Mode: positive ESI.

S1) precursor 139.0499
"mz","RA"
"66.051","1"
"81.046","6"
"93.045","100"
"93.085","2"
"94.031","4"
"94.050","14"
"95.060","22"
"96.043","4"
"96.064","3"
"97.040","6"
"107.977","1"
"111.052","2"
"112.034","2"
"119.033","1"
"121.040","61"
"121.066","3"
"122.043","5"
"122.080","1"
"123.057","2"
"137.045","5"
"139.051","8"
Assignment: [M+H]+, C6H6N2O2, C(=CC(=O)O)c1c[nH]cn1, Urocanic acid [level 2]. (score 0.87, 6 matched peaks). tR 0.3 min.
Peaks: 93.045 C5H5N2+ (CH2O2 lost); 95.060 C5H7N2+ (CO2 lost); 97.040 C4H5N2O+ (C2H2O lost); 121.040 C6H5N2O+ (H2O lost)

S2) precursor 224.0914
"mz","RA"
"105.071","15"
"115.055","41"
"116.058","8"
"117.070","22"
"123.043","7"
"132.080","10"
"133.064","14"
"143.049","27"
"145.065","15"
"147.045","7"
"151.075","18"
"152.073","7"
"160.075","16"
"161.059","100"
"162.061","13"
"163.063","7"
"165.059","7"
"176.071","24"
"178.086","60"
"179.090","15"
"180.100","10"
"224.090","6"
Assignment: C11H14NO4+; most likely C11H13NO4 as [M+H]+. No structure assigned. Confidence 0.98. tR 0.3 min.
Peaks: 105.071 C8H9+; 115.055 C9H7+; 117.070 C9H9+; 132.080 C9H10N+ (C2H4O4 lost); 133.064 C9H9O+ (C2H5NO3 lost); 143.049 C10H7O+ (CH7NO3 lost); 145.065 C10H9O+ (CH5NO3 lost); 151.075 C9H11O2+ (C2H3NO2 lost); 160.075 C10H10NO+ (CH2O2 + H2O lost); 161.059 C10H9O2+ (CH5NO2 lost); 176.071 C10H10NO2+ (CH4O2 lost); 178.086 C10H12NO2+ (CH2O2 lost); 224.090 precursor
Ranked candidates for C11H13NO4 [M+H]+: 0.33 CC1(C(=O)O)NCCc2cc(O)c(O)cc21; 0.17 CC1NC(C(=O)O)Cc2cc(O)c(O)cc21; 0.50 something else

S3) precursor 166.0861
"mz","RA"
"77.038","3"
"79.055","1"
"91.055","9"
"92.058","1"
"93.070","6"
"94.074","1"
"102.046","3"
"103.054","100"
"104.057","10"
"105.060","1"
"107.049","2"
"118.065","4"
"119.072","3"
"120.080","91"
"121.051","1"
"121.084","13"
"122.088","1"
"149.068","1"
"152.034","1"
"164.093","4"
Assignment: [M+H]+ of Phenylalanine (C9H11NO2); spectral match. C(N)(Cc1ccccc1)C(=O)O. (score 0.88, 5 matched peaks). tR 0.5 min.
Peaks: 79.055 C6H7+ from *c1ccccc1; 93.070 C7H9+ from *Cc1ccccc1; 103.054 C8H7+ (CH5NO2 lost); 120.080 C8H10N+ phenylalanine immonium

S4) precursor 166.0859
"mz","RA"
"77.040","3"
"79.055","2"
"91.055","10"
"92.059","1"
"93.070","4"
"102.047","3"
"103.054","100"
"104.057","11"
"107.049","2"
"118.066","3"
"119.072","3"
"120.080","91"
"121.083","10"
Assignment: Putatively Phenylalanine (C9H11NO2, [M+H]+): NC(Cc1ccccc1)C(=O)O. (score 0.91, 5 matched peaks). tR 0.5 min.
Peaks: 91.055 C7H7+ benzyl/tropylium; 93.070 C7H9+ from *Cc1ccccc1; 103.054 C8H7+ (CH5NO2 lost); 120.080 C8H10N+ phenylalanine immonium

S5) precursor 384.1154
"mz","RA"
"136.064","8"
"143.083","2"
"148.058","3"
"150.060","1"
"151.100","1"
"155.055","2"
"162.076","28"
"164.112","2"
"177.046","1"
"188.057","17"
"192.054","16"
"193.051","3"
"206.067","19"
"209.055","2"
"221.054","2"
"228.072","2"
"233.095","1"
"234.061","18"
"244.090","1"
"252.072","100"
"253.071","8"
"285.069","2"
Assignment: C14H17N5O8, seen as [M+H]+. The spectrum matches S-N6-succinyladenosine, O=C(O)CC(Nc1ncnc2c1ncn2C1OC(CO)C(O)C1O)C(=O)O (MSI level 2). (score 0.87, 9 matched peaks). tR 0.6 min.
Peaks: 188.057 C8H6N5O+; 206.067 C8H8N5O2+; 252.072 C9H10N5O4+ from *n1cnc2c(NC(CC(=O)O)C(=O)O)ncnc21; 253.071 C13H9N4O2+

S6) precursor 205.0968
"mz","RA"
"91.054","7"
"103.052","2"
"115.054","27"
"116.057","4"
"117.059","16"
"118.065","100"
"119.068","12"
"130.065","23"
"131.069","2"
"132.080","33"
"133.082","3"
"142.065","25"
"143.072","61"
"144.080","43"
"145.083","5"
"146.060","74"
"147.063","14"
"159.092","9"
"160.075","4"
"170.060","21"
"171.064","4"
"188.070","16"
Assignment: [M+H]+ of Tryptophan (C11H12N2O2); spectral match. NC(Cc1c[nH]c2ccccc12)C(=O)O. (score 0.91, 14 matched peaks). tR 0.8 min.
Peaks: 91.054 C7H7+; 115.054 C9H7+ (C2H6N2O2 lost); 118.065 C8H8N+ from *c1c[nH]c2ccccc12; 130.065 C9H8N+ indolylmethyl (quinolinium); 132.080 C9H10N+ from *Cc1c[nH]c2ccccc12; 142.065 C10H8N+ (CH5NO2 lost); 143.072 C10H9N+•; 144.080 C10H10N+ (CH3NO2 lost); 146.060 C9H8NO+ (C2H5NO lost); 159.092 C10H11N2+ tryptophan immonium; 170.060 C11H8NO+ (H2O + NH3 lost); 188.070 C11H10NO2+ (NH3 lost)

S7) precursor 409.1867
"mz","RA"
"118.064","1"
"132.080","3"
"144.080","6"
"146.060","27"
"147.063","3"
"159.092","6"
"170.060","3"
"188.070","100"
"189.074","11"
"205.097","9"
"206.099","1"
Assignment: Composition C22H25N4O4+; not identified further. Confidence 0.99. tR 0.8 min.
Peaks: 144.080 C10H10N+; 146.060 C9H8NO+; 159.092 C10H11N2+; 188.070 C11H10NO2+; 205.097 C11H13N2O2+
Ranked candidates for C11H12N2O2 [2M+H]+: 0.30 Tryptophan, NC(Cc1c[nH]c2ccccc12)C(=O)O; 0.70 something else

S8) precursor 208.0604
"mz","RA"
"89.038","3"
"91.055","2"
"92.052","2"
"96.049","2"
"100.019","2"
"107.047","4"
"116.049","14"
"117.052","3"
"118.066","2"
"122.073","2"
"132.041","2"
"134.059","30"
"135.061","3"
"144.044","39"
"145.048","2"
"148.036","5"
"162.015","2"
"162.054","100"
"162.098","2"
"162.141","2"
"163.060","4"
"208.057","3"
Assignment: C10H10NO4+; most likely C10H9NO4 as [M+H]+. No structure assigned. Confidence 0.99. tR 1.4 min.
Peaks: 116.049 C8H6N+ (C2H4O4 lost); 134.059 C8H8NO+ (C2H2O3 lost); 144.044 C9H6NO+ (CH2O2 + H2O lost); 162.054 C9H8NO2+ (CH2O2 lost)
Ranked candidates for C10H9NO4 [M+H]+: 0.14 2-(7-hydroxy-2-oxo-1,3-dihydroindol-3-yl)acetic acid, O=C(O)CC1C(=O)Nc2c(O)cccc21; 0.05 2-(6-hydroxy-2-oxo-1,3-dihydroindol-3-yl)acetic acid, O=C(O)CC1C(=O)Nc2cc(O)ccc21; 0.03 2-(5-hydroxy-2-oxo-1,3-dihydroindol-3-yl)acetic acid, O=C(O)CC1C(=O)Nc2ccc(O)cc21 (in silico); 0.78 something else

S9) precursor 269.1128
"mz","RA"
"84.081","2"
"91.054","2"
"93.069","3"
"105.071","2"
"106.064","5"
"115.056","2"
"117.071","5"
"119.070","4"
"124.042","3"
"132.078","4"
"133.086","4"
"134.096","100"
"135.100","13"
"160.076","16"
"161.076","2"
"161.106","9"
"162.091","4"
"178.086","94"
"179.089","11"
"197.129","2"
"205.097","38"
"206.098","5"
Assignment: C12H17N2O5+; most likely C12H16N2O5 as [M+H]+. No structure assigned. Likely class: Carboxylic acids and derivatives. Confidence 0.92. tR 1.8 min.
Peaks: 106.064 C7H8N+; 117.071 C9H9+; 133.086 C6H13O3+; 134.096 C9H12N+; 160.076 C10H10NO+; 178.086 C10H12NO2+ (C2H5NO3 lost); 205.097 C11H13N2O2+ (CH2O2 + H2O lost)
Ranked candidates for C12H16N2O5 [M+H]+: 0.19 NC(CCCCn1c(C=O)ccc1C(=O)O)C(=O)O (in silico); 0.81 something else

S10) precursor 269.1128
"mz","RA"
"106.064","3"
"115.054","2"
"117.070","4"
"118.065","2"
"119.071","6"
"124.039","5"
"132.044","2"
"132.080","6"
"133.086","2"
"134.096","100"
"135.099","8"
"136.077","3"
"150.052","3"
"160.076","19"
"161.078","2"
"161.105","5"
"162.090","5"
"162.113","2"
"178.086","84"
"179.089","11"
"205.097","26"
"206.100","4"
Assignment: C12H17N2O5+; most likely C12H16N2O5 as [M+H]+. No structure assigned. Confidence 0.93. tR 1.8 min.
Peaks: 124.039 C6H6NO2+; 132.080 C9H10N+; 134.096 C9H12N+; 160.076 C10H10NO+; 178.086 C10H12NO2+ (C2H5NO3 lost); 205.097 C11H13N2O2+ (CH2O2 + H2O lost)
Ranked candidates for C12H16N2O5 [M+H]+: 0.19 NC(CCCCn1c(C=O)ccc1C(=O)O)C(=O)O (in silico); 0.81 something else

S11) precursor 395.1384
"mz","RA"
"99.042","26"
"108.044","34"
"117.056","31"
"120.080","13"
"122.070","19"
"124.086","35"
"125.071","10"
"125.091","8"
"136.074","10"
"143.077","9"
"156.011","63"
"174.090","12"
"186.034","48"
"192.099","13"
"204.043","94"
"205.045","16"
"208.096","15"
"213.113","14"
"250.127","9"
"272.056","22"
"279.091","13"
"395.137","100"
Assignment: C17H23N4O5S+; most likely C17H22N4O5S as [M+H]+. No structure assigned. Likely class: Benzene and substituted derivatives. Confidence 0.91. tR 2.7 min.
Peaks: 108.044 C6H6NO+; 120.080 C8H10N+; 124.086 C6H10N3+; 125.071 C6H9N2O+; 136.074 C6H8N4+•; 156.011 C6H6NO2S+; 174.090 C11H12NO+; 208.096 C11H14NO3+; 272.056 C9H12N4O4S+•; 279.091 C12H15N4O2S+; 395.137 precursor
Ranked candidates for C17H22N4O5S [M+H]+: 0.17 Cc1cc(C)nc(NS(=O)(=O)c2ccc(NC3CC(O)C(CO)O3)cc2)n1 (in silico); 0.83 something else

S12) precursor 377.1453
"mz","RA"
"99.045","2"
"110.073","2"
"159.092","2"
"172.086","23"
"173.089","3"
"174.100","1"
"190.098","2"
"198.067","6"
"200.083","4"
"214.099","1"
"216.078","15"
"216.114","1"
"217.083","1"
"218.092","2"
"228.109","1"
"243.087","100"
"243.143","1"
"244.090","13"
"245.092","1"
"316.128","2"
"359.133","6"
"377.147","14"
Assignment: C17H20N4O6, [M+H]+: Riboflavin or an isomer (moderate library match). Cc1cc2nc3c(O)nc(=O)nc-3n(CC(O)C(O)C(O)CO)c2cc1C. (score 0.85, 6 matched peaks). tR 2.8 min.
Peaks: 99.045 C5H7O2+; 172.086 C10H10N3+; 243.087 C12H11N4O2+; 316.128 C16H18N3O4+ (CH3NO2 lost); 359.133 C17H19N4O5+ (H2O lost); 377.147 precursor

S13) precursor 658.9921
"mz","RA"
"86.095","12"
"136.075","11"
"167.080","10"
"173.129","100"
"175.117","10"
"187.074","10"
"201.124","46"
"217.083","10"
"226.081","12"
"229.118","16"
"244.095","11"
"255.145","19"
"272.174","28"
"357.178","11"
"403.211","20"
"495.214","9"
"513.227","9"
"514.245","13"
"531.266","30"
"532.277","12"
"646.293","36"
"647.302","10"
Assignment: Not annotated. tR 3.7 min.

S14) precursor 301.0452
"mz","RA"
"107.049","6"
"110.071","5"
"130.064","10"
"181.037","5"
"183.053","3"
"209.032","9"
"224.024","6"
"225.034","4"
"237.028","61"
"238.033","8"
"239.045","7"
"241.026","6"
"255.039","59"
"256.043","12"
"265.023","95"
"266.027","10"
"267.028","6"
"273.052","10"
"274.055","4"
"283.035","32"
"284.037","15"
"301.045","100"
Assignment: C14H9N2O6+; most likely C14H8N2O6 as [M+H]+. No structure assigned. Confidence 0.97. tR 3.8 min.
Peaks: 239.045 C13H7N2O3+ (CH2O3 lost); 255.039 C13H7N2O4+ (CH2O2 lost); 301.045 precursor
Ranked candidates for C14H8N2O6 [M+H]+: 0.30 Cinnabarinic acid, Nc1c(C(=O)O)c2nc3c(C(=O)O)cccc3oc-2cc1=O; 0.15 4,9-dihydroxyphenazine-1,6-dicarboxylic acid, O=C(O)c1ccc(O)c2nc3c(C(=O)O)ccc(O)c3nc12; 0.09 O=C(O)c1c[nH]c2c3c(ccc2c1=O)C(=O)C(C(=O)O)C=N3; 0.07 1,4-dihydroxyphenazine-2,3-dicarboxylic acid, O=C(O)c1c(C(=O)O)c(O)c2nc3ccccc3nc2c1O; 0.06 O=C(O)c1c[nH]c2c(ccc3[nH]cc(C(=O)O)c(=O)c32)c1=O; 0.33 something else

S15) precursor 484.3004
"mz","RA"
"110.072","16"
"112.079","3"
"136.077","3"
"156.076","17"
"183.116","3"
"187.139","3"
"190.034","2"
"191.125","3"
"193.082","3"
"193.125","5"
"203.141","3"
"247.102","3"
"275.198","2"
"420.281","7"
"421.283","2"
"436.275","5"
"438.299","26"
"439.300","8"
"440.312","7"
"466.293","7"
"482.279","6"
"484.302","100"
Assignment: Not annotated. tR 3.8 min.

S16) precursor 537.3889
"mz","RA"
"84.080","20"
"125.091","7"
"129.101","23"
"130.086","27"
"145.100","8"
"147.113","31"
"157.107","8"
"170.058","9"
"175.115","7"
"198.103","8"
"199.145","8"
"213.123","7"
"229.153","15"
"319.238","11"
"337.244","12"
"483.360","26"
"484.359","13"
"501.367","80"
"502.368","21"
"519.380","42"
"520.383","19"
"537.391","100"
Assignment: C30H53N2O6+; most likely C30H52N2O6 as [M+H]+. No structure assigned. Confidence 0.91. tR 4.0 min.
Peaks: 84.080 C5H10N+; 130.086 C6H12NO2+; 145.100 C11H13+; 147.113 C6H15N2O2+; 213.123 C10H17N2O3+; 319.238 C19H31N2O2+; 501.367 C30H49N2O4+ (2 H2O lost); 537.391 precursor

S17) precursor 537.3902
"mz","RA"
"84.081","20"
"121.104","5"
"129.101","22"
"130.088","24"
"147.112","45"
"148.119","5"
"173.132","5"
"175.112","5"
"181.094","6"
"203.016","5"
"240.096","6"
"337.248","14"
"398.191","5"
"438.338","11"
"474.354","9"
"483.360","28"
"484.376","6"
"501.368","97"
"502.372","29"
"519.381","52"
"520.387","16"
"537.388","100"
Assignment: C30H53N2O6+; most likely C30H52N2O6 as [M+H]+. No structure assigned. Confidence 0.94. tR 4.0 min.
Peaks: 84.081 C5H10N+; 129.101 C6H13N2O+; 147.112 C6H15N2O2+; 173.132 C13H17+; 175.112 C12H15O+; 337.248 C19H33N2O3+; 501.368 C30H49N2O4+ (2 H2O lost); 537.388 precursor

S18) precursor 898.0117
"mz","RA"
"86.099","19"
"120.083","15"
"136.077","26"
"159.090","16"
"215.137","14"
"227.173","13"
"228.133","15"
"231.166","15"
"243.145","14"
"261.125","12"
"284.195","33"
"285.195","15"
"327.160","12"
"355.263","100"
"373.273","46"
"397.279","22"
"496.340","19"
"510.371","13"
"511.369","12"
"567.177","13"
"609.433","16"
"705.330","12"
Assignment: No annotation. tR 4.6 min.

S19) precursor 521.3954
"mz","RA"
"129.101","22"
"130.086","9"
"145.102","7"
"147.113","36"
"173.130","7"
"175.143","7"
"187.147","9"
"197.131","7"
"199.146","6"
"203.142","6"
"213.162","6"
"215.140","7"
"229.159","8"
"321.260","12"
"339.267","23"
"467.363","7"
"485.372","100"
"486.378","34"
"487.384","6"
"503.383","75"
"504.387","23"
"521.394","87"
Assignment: [M+H]+ of C30H52N2O5: Lys-DCA, CC(CCC(=O)NC(CCCCN)C(=O)O)C1CCC2C3CCC4CC(O)CCC4(C)C3CC(O)C12C, or an isomer much like it. Confidence 0.94. tR 4.7 min.
Peaks: 129.101 C6H13N2O+; 130.086 C6H12NO2+; 147.113 C6H15N2O2+; 175.143 C8H19N2O2+; 187.147 C14H19+; 197.131 C15H17+; 203.142 C14H19O+; 229.159 C16H21O+; 467.363 C30H47N2O2+ (3 H2O lost); 485.372 C30H49N2O3+ (2 H2O lost); 503.383 C30H51N2O4+ (H2O lost); 521.394 precursor
Ranked candidates for C30H52N2O5 [M+H]+: 0.15 Lys-DCA, CC(CCC(=O)NC(CCCCN)C(=O)O)C1CCC2C3CCC4CC(O)CCC4(C)C3CC(O)C12C; 0.03 CC(CCC(=O)NCCCCC(N)C(=O)O)C1CCC2C3CCC4CC(O)CCC4(C)C3CC(O)C12C; 0.82 something else

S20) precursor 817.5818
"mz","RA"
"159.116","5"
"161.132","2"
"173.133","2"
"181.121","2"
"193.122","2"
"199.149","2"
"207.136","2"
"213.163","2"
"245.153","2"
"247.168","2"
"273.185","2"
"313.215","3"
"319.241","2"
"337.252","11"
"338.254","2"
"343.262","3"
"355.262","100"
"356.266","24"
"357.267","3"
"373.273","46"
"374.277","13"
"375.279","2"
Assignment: Composition C48H81O10+; not identified further. Likely class: Steroids and steroid derivatives. Confidence 1.00. tR 4.8 min.
Peaks: 159.116 C12H15+; 337.252 C24H33O+; 355.262 C24H35O2+; 373.273 C24H37O3+
Ranked candidates for C24H40O5 [2M+H]+: 0.30 cholic acid, CC(CCC(=O)O)C1CCC2C3C(O)CC4CC(O)CCC4(C)C3CC(O)C12C; 0.70 something else

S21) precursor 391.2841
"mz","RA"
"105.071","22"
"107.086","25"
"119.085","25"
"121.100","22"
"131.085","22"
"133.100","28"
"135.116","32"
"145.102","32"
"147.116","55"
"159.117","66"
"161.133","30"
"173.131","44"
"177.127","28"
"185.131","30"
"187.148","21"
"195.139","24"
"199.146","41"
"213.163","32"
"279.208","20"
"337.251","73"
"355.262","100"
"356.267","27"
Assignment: C24H39O4+; most likely C24H38O4 as [M+H]+. No structure assigned. Likely class: Steroids and steroid derivatives. Confidence 0.80. tR 4.8 min.
Peaks: 107.086 C8H11+; 119.085 C9H11+; 121.100 C9H13+; 131.085 C10H11+; 135.116 C10H15+; 145.102 C11H13+; 147.116 C11H15+; 159.117 C12H15+; 173.131 C13H17+; 177.127 C12H17O+; 187.148 C14H19+; 195.139 C12H19O2+; 213.163 C16H21+; 337.251 C24H33O+ (3 H2O lost); 355.262 C24H35O2+ (2 H2O lost)
Ranked candidates: 0.16 CC(CCC(=O)O)C1CCC2C3CC(=O)C4CC(O)CCC4(C)C3CCC12C as [M+H]+; 0.06 3beta,7beta-Dihydroxychol-5-en-24-oic Acid, CC(CCC(=O)O)C1CCC2C3C(O)C=C4CC(O)CCC4(C)C3CCC12C as [M+H]+; 0.04 Muricholic acid, CC(CCC(=O)O)C1CCC2C3C(O)C(O)C4CC(O)CCC4(C)C3CCC12C as [M+H-H2O]+; 0.04 12alpha-hydroxy-3-oxo-5beta-cholan-24-oate, CC(CCC(=O)O)C1CCC2C3CCC4CC(=O)CCC4(C)C3CC(O)C12C as [M+H]+; 0.70 something else

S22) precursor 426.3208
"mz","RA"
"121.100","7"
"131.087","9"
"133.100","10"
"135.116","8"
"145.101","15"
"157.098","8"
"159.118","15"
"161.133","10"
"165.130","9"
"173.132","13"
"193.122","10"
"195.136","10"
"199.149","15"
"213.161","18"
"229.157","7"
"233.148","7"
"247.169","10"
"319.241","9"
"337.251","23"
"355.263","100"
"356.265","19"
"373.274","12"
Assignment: [M+NH4]+ of C24H40O5: cholic acid, CC(CCC(=O)O)C1CCC2C3C(O)CC4CC(O)CCC4(C)C3CC(O)C12C, or an isomer much like it. Confidence 0.93. tR 5.0 min.
Peaks: 133.100 C10H13+; 145.101 C11H13+; 161.133 C12H17+; 173.132 C13H17+; 193.122 C12H17O2+; 199.149 C15H19+; 337.251 C24H33O+ (H11NO4 lost); 355.263 C24H35O2+ (H9NO3 lost); 373.274 C24H37O3+ (2 H2O + NH3 lost)
Ranked candidates for C24H40O5 [M+NH4]+: 0.42 cholic acid, CC(CCC(=O)O)C1CCC2C3C(O)CC4CC(O)CCC4(C)C3CC(O)C12C; 0.10 Muricholic acid, CC(CCC(=O)O)C1CCC2C3C(O)C(O)C4CC(O)CCC4(C)C3CCC12C; 0.07 CC(CCC(=O)O)C1C(O)CC2C3C(O)CC4CCCCC4(C)C3CC(O)C21C; 0.05 CC(CCC(=O)O)C1CC(O)C2C3CCC4CC(O)CCC4(C)C3C(O)CC12C; 0.04 1,3,12-Trihydroxycholan-24-oic acid, CC(CCC(=O)O)C1CCC2C3CCC4CC(O)CC(O)C4(C)C3CC(O)C12C; 0.32 something else

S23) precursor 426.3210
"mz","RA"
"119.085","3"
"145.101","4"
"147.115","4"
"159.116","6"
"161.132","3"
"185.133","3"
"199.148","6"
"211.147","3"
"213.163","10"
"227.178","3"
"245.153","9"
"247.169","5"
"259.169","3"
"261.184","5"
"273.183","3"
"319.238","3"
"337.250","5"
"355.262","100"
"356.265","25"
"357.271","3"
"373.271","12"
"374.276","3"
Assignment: [M+NH4]+ of C24H40O5: cholic acid, CC(CCC(=O)O)C1CCC2C3C(O)CC4CC(O)CCC4(C)C3CC(O)C12C, or an isomer much like it. Confidence 0.99. tR 5.2 min.
Peaks: 145.101 C11H13+; 159.116 C12H15+; 199.148 C15H19+; 213.163 C16H21+; 355.262 C24H35O2+ (H9NO3 lost)
Ranked candidates for C24H40O5 [M+NH4]+: 0.45 cholic acid, CC(CCC(=O)O)C1CCC2C3C(O)CC4CC(O)CCC4(C)C3CC(O)C12C; 0.10 Muricholic acid, CC(CCC(=O)O)C1CCC2C3C(O)C(O)C4CC(O)CCC4(C)C3CCC12C; 0.07 CC(CCC(=O)O)C1C(O)CC2C3C(O)CC4CCCCC4(C)C3CC(O)C21C; 0.05 CC(CCC(=O)O)C1CC(O)C2C3CCC4CC(O)CCC4(C)C3C(O)CC12C; 0.04 1,3,12-Trihydroxycholan-24-oic acid, CC(CCC(=O)O)C1CCC2C3CCC4CC(O)CC(O)C4(C)C3CC(O)C12C; 0.29 something else

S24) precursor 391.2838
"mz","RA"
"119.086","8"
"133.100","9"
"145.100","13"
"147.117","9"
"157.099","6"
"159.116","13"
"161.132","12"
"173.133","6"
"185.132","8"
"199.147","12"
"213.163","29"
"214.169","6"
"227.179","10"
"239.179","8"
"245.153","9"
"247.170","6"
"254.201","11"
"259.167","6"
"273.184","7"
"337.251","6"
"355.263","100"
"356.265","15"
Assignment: [M+H-H2O]+ of cholic acid (C24H40O5); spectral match. CC(CCC(=O)O)C1CCC2C3C(O)CC4CC(O)CCC4(C)C3CC(O)C12C The isomer CC(CCC(=O)O)C1CCC2(O)C3C(O)CC4CC(O)CCC4(C)C3CCC12C fits about as well. tR 5.2 min.
Peaks: 119.086 C9H11+; 145.100 C11H13+; 147.117 C11H15+; 159.116 C12H15+; 161.132 C12H17+; 173.133 C13H17+; 185.132 C14H17+; 199.147 C15H19+; 213.163 C16H21+; 227.179 C17H23+; 245.153 C16H21O2+; 254.201 C19H26+•; 273.184 C18H25O2+; 337.251 C24H33O+ (3 H2O lost); 355.263 C24H35O2+ (2 H2O lost)

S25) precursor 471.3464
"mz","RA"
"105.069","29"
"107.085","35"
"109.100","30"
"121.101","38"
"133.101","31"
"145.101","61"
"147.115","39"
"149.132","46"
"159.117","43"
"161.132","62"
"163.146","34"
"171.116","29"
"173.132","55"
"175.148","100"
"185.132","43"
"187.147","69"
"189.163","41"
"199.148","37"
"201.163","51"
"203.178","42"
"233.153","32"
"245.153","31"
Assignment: C30H47O4+; most likely C30H46O4 as [M+H]+. No structure assigned. Likely class: Prenol lipids. Confidence 0.94. tR 5.6 min.
Peaks: 105.069 C8H9+; 107.085 C8H11+; 109.100 C8H13+; 121.101 C9H13+; 133.101 C10H13+; 145.101 C11H13+; 149.132 C11H17+; 159.117 C12H15+; 161.132 C12H17+; 171.116 C13H15+; 173.132 C13H17+; 175.148 C13H19+; 185.132 C14H17+; 187.147 C14H19+; 189.163 C14H21+; 199.148 C15H19+; 201.163 C15H21+; 233.153 C15H21O2+; 245.153 C16H21O2+

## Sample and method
Sample origin: Mus musculus
Mass spectrometer: impact
Sample: method: C18 RP-UHPLC, Bruker Maxis Impact, positive ESI; health: healthy; material: caecum tissue; extract: methanol-water (1:1)
Dataset: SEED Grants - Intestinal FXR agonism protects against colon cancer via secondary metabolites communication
